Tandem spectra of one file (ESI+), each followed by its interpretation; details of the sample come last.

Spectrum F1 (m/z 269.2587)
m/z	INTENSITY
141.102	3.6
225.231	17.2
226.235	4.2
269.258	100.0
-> The ion is C16H33N2O+. Retention 6.1 min.
Structure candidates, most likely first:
  2-(2-undecyl-4,5-dihydroimidazol-1-yl)ethanol, CCCCCCCCCCCC1=NCCN1CCO as [M+H]+: 0.11
  CCCCCCCCCCC1=NCC[N+]1(C)CCO as [M]+ (in silico): 0.04
  not listed: 0.85

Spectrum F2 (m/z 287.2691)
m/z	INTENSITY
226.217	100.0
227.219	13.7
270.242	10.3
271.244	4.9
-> Fragments: 270.242 C16H32NO2+, 226.217 C14H28NO+. Likely formula C16H34N2O2 ([M+H]+, ion C16H35N2O2+). Retention 6.1 min.
Structure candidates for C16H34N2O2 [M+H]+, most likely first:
  N-[2-(2-hydroxyethylamino)ethyl]dodecanamide, CCCCCCCCCCCC(=O)NCCNCCO: 0.47
  N-(2-aminoethyl)-N-(2-hydroxyethyl)dodecanamide, CCCCCCCCCCCC(=O)N(CCN)CCO: 0.05
  not listed: 0.48

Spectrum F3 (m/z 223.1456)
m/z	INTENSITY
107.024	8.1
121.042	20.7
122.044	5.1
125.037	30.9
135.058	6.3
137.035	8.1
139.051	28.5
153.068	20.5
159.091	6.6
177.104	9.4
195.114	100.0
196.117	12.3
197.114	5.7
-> Fragment formulas: 195.114 C8H20O3P+, 139.051 C4H12O3P+, 125.037 C3H10O3P+. Likely formula C10H23O3P ([M+H]+, ion C10H24O3P+). Class: Organic phosphonic acids and derivatives. Retention 6.1 min.
Structure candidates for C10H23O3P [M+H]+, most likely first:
  ethoxy(octyl)phosphinic acid, CCCCCCCCP(=O)(O)OCC: 0.24
  not listed: 0.76

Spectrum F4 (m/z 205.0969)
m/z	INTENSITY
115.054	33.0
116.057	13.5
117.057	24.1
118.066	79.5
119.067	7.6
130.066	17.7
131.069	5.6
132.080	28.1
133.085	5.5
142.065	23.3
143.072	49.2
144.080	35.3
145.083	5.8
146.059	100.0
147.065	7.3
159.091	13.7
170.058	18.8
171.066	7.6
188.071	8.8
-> Level 2: Tryptophan | C11H12N2O2 | [M+H]+ | NC(Cc1c[nH]c2ccccc12)C(=O)O. (Indoles and derivatives). Retention 2.4 min.

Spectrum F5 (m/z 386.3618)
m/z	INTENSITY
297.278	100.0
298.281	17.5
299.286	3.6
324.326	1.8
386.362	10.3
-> The ion is C23H48NO3+. Class: Fatty Acyls. Retention 8.7 min.

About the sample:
Study organism: Homo sapiens
MS platform: maXis
Material: child mattress dust
Health: no asthma
Data set: Mattress Dust
